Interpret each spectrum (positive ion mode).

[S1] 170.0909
81.0432 10 C4H5N2+
82.0643 5 C5H8N+
83.0592 7 C4H7N2+
95.0587 65 C5H7N2+
96.0668 100
97.0736 26 C5H9N2+
107.0573 3
109.0749 21 C6H9N2+
123.0538 4
124.0847 12
125.0700 24 C6H9N2O+
126.1034 4
135.0517 3
153.0655 4 C7H9N2O2+
170.0900 9 precursor
Result: Putatively 3-methylhistidine (C7H11N3O2, [M+H]+): Cn1cncc1CC(N)C(=O)O Alternative with the same formula: 1-Methyl-L-histidine (Cn1cnc(CC(N)C(=O)O)c1). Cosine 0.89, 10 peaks. tR 14 s.

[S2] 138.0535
65.0363 2
78.0324 13 C5H4N+
79.0404 10
80.0476 1
81.0421 1
92.0481 41 C6H6N+
93.0549 19
94.0634 52 C6H8N+
95.0640 7
96.0427 7 C5H6NO+
96.0662 3
110.0587 16 C6H8NO+
121.0378 2
124.0385 1
136.0377 4
138.0535 100 precursor
Result: The ion is C7H8NO2+. tR 15 s.

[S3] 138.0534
66.0344 3 C4H4N+
78.0327 8 C5H4N+
79.0431 6
80.0466 4
81.0428 4
92.0483 43 C6H6N+
93.0529 19
94.0640 60 C6H8N+
95.0664 7
96.0435 5 C5H6NO+
110.0333 3
110.0589 15 C6H8NO+
119.0313 3
121.0387 7
136.0375 5
138.0531 100 precursor
Result: The ion is C7H8NO2+. tR 17 s.

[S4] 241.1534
70.0640 1 C4H8N+
84.0799 6 C5H10N+
85.0837 1
94.0286 1 C5H4NO+
98.0952 2 C6H12N+
116.0676 1
128.1059 4 C7H14NO+
134.0959 1 C9H12N+
143.0346 1
144.1002 2 C7H14NO2+
148.1121 1
150.0934 1
158.0801 1 C7H12NO3+
168.0995 2 C9H14NO2+
169.1031 1
178.0856 1 C10H12NO2+
182.0671 1
183.0498 3
196.0959 11 C10H14NO3+
197.0955 1
213.1594 1 C11H21N2O2+
241.1531 100 precursor
Result: The ion is C12H21N2O3+. tR 23 s.

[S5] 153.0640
65.0395 2
67.0434 3
78.0328 10 C5H4N+
80.0484 7 C5H6N+
81.0497 2
82.0635 5 C5H8N+
84.0441 2 C4H6NO+
92.0478 22 C6H6N+
94.0242 2
95.0109 5
95.0365 3
96.0433 10
108.0429 66 C6H6NO+
109.0487 4
110.0582 58 C6H8NO+
111.0619 3
120.0291 2
122.0217 10 C6H4NO2+
126.0529 30
135.0537 9 C7H7N2O+
136.0159 2
136.0374 44 C7H6NO2+
137.0394 3
138.0412 2
153.0643 100 precursor
Result: [M+H]+ of C7H8N2O2. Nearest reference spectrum N1-Methyl-2-pyridone-5-carboxamide, c1(C(=N)O)ccc(=O)n(C)c1; the fit is partial, so an isomer is as likely. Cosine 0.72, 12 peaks. tR 24 s.

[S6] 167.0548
69.0441 2
96.0545 5 C4H6N3+
97.0391 2
109.0735 1
110.0332 1
122.0347 2
124.0487 100 C5H6N3O+
125.0526 7
135.0290 3
142.0588 4
148.0375 1
149.0429 6 C6H5N4O+
150.0286 19 C6H4N3O2+
151.0339 1
167.0544 26 precursor
Result: C6H7N4O2+; most likely C6H6N4O2 as [M+H]+. No structure assigned. tR 24 s.
Possible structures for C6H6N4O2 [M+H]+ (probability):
  0.12 7-methylxanthine, Cn1cnc2nc(O)nc(O)c21
  0.05 Cn1c(O)nc(O)c2ncnc1-2 (in silico)
  0.83 other

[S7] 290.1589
83.0464 6
84.0804 8 C5H10N+
85.0273 100 C4H5O2+
86.0319 7
101.0584 63 C5H9O2+
102.0613 5
103.0369 6 C4H7O3+
111.0449 5
129.0520 63 C6H9O3+
130.0564 7
144.1004 22 C7H14NO2+
182.0465 3
184.0432 3
213.0749 38 C10H13O5+
214.0823 11
229.1044 5 C11H17O5+
231.0830 15 C10H15O6+
288.1498 5
290.1578 47 precursor
Result: acylcarnitine; CAR 6:1;O2; C13H23NO6; [M+H]+. tR 34 s.

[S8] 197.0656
96.0439 6 C5H6NO+
112.0492 9 C4H6N3O+
118.0620 6
121.0737 5
138.0500 7
140.0446 11 C5H6N3O2+
142.0594 66 C5H8N3O2+
143.0660 5
151.0825 6
152.0433 9 C6H6N3O2+
163.0608 5
169.0703 100 C6H9N4O2+
197.0661 46 precursor
Result: C7H9N4O3+; most likely C7H8N4O3 as [M+H]+. No structure assigned. tR 36 s.
Possible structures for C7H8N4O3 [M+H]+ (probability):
  0.25 1,3-dimethyluric acid, Cn1c(=O)c2[nH]c(=O)[nH]c2n(C)c1=O
  0.06 1,9-dimethyluric acid, Cn1c(=O)[nH]c2c([nH]c(=O)n2C)c1=O
  0.06 6,8-dihydroxy-3,7-dimethylpurin-2-one, Cn1c(=O)[nH]c(=O)c2c1[nH]c(=O)n2C
  0.05 Cn1c(=O)[nH]c(=O)c2[nH]c(=O)n(C)c21
  0.04 1,7-dimethyluric acid, Cn1c(=O)[nH]c2[nH]c(=O)n(C)c2c1=O
  0.54 other

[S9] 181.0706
67.0284 1 C3H3N2+
69.0433 3 C3H5N2+
83.0592 8 C4H7N2+
96.0541 1
97.0350 1
108.0539 11 C5H6N3+
109.0392 6 C5H5N2O+
110.0328 8
110.0698 33 C5H8N3+
111.0713 1
113.0340 9 C4H5N2O2+
121.0748 1
122.0565 12
123.0407 13
124.0423 2
135.0289 7
135.0643 8 C6H7N4+
136.0441 2
137.0798 10 C6H9N4+
138.0647 100 C6H8N3O+
139.0664 7
140.0704 1
147.0517 2
149.0444 1
153.0383 3
163.0598 24 C7H7N4O+
164.0629 4
181.0710 52 precursor
Result: [M+H]+ of Theobromine (C7H8N4O2); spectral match. Cn1cnc2c1c(=O)[nH]c(=O)n2C. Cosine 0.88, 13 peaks. tR 40 s.

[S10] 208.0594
106.0639 3
107.0484 3
116.0469 13 C8H6N+
133.0871 3
134.0565 4
144.0428 79 C9H6NO+
145.0459 5
148.0384 22 C8H6NO2+
148.1113 2
162.0535 100 C9H8NO2+
163.0581 11
188.0770 2
206.1148 2
Result: C10H10NO4+; most likely C10H9NO4 as [M+H]+. No structure assigned. tR 43 s.
Possible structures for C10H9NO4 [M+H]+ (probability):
  0.14 2-(7-hydroxy-2-oxo-1,3-dihydroindol-3-yl)acetic acid, O=C(O)CC1C(=O)Nc2c(O)cccc21
  0.05 2-(6-hydroxy-2-oxo-1,3-dihydroindol-3-yl)acetic acid, O=C(O)CC1C(=O)Nc2cc(O)ccc21
  0.03 2-(5-hydroxy-2-oxo-1,3-dihydroindol-3-yl)acetic acid, O=C(O)CC1C(=O)Nc2ccc(O)cc21 (in silico)
  0.78 other

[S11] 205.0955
91.0548 5
103.0523 1
115.0517 20 C9H7+
116.0537 5
117.0582 12
118.0634 100 C8H8N+ from *c1c[nH]c2ccccc12
119.0673 7
128.0485 1
130.0639 15 C9H8N+ indolylmethyl (quinolinium)
131.0697 3
132.0798 23 C9H10N+ from *Cc1c[nH]c2ccccc12
133.0820 2
141.0553 1
142.0632 22 C10H8N+
143.0711 47
144.0790 32 C10H10N+
145.0823 4
146.0584 75 C9H8NO+
147.0623 9
148.0650 1
155.0565 3
158.0802 2
159.0891 10 C10H11N2+ tryptophan immonium
160.0755 3
170.0588 21 C11H8NO+
171.0625 2
188.0693 16 C11H10NO2+
189.0722 1
Result: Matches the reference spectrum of Tryptophan. Formula C11H12N2O2, ion [M+H]+, structure NC(Cc1c[nH]c2ccccc12)C(=O)O. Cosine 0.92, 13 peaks. tR 55 s.

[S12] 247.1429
91.0527 2
115.0527 3
117.0674 4
118.0633 42 C8H8N+
119.0664 4
142.0639 6 C10H8N+
143.0703 13
144.0415 2
144.0786 27 C10H10N+
145.0821 2
146.0583 100 C9H8NO+
147.0621 9
155.0589 1
170.0579 12 C11H8NO+
188.0692 30 C11H10NO2+
189.0720 2
Result: The ion is C14H19N2O2+. tR 79 s.

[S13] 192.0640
91.0522 7 C7H7+
107.0492 1
116.0485 1
117.0550 6
118.0634 13 C8H8N+
119.0477 12 C8H7O+
128.0468 4
144.0441 4
145.0500 2
146.0582 100 C9H8NO+
147.0616 9
162.0530 3
Result: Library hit: 5-hydroxyindole-3-acetic acid; C10H9NO3; [M+H]+; O=C(O)Cc1c[nH]c2ccc(O)cc12. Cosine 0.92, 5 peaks. tR 83 s.

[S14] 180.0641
77.0377 32 C6H5+
78.0398 2
95.0477 17 C6H7O+
105.0330 100 C7H5O+
106.0365 7
Result: The ion is C9H10NO3+. Likely class: Benzene and substituted derivatives. tR 84 s.

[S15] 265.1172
83.0595 2 C4H7N2+
84.0429 36 C4H6NO+
84.9615 2
85.0467 2
91.0528 39 C7H7+ benzyl/tropylium
92.0563 4
98.9840 2
101.0700 2
129.0650 5 C5H9N2O2+
130.0484 100 C5H8NO3+ from *C(CCC(N)=O)C(=O)O
131.0521 2
136.0742 8 C8H10NO+ from *NC(=O)Cc1ccccc1
137.0776 3
144.9895 3
147.0744 4 C5H11N2O3+ from *NC(CCC(N)=O)C(=O)O
163.0050 3
Result: [M+H]+, C13H16N2O4, NC(=O)CCC(NC(=O)Cc1ccccc1)C(=O)O, Phenylacetylglutamine [level 2]. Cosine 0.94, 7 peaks. tR 101 s.

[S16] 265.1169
83.0586 4 C4H7N2+
84.0433 45 C4H6NO+
85.0480 1
91.0529 41 C7H7+ benzyl/tropylium
92.0556 3
101.0706 2 C4H9N2O+
102.0536 2 C4H8NO2+
129.0643 4 C5H9N2O2+
130.0483 100 C5H8NO3+ from *C(CCC(N)=O)C(=O)O
131.0515 6
136.0740 13 C8H10NO+ from *NC(=O)Cc1ccccc1
137.0769 1
147.0747 5 C5H11N2O3+ from *NC(CCC(N)=O)C(=O)O
Result: Phenylacetylglutamine, C13H16N2O4, [M+H]+, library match (level 2). SMILES NC(=O)CCC(NC(=O)Cc1ccccc1)C(=O)O. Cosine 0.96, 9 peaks. tR 102 s.

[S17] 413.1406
97.0271 1
119.0326 2
120.0627 4
136.0602 100
137.0629 8
162.0398 72 C6H4N5O+
163.0411 7
218.0432 2
263.0958 1
270.0289 2
281.0985 35
282.1016 4
Result: Neutral formula C15H20N6O8 ([M+H]+); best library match N6-Threonylcarbamoyladenosine, SMILES CC(O)C(NC(=O)Nc1ncnc2c1ncn2C1OC(CO)C(O)C1O)C(=O)O. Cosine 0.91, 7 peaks. tR 128 s.

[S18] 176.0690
77.0370 2
103.0532 16 C8H7+
104.0520 2
128.0494 2
130.0635 100 C9H8N+
131.0656 13
132.0695 1
Result: The ion is C10H10NO2+. tR 165 s.

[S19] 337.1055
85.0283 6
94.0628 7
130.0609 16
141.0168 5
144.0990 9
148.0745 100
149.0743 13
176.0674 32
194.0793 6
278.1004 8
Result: Not annotated. tR 172 s.

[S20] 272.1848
83.0831 16
85.0274 100 C4H5O2+
129.0883 5 C7H13O2+
144.0991 5 C7H14NO2+
213.1128 8
272.1833 10 precursor
Result: The ion is C14H26NO4+. tR 179 s.

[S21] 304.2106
83.0836 3
85.0274 100 C4H5O2+
86.0308 3
97.1014 7 C7H13+
103.0368 3
125.0949 7 C8H13O+
131.0854 4
144.0997 18 C7H14NO2+
145.0489 7 C6H9O4+
145.1031 6
146.0565 4
147.0859 3
227.1241 6 C12H19O4+
304.2113 21 precursor
Result: Fragments are those of a acylcarnitine. Mass fits CAR 8:0;O, C15H29NO5, as [M+H]+. tR 191 s.

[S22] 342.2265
79.0526 4 C6H7+
81.0687 4 C6H9+
85.0275 60 C4H5O2+
93.0686 20 C7H9+
95.0838 51 C7H11+
105.0678 7 C8H9+
107.0835 23 C8H11+
119.0830 11 C9H11+
121.0998 21 C9H13+
123.0778 12 C8H11O+
135.1151 39 C10H15+
136.1206 9
137.1307 5 C10H17+
139.1092 30 C9H15O+
144.1017 20 C7H14NO2+
145.0996 41 C11H13+
153.1273 17
163.1100 41 C11H15O+
169.0815 5
181.1215 18 C11H17O2+
241.1445 5
342.2266 100 precursor
Result: [M+H]+ of CAR 11:2;O, C18H31NO5 (rule-based lipid annotation). tR 204 s.

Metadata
Organism or sample type: Homo sapiens
MS platform: maXis
Study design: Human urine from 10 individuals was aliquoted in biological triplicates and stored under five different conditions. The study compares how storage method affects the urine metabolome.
Treatment: storage in freezer for 3 months
Material: urine
Data set: Urine Storage Study 5.16.22
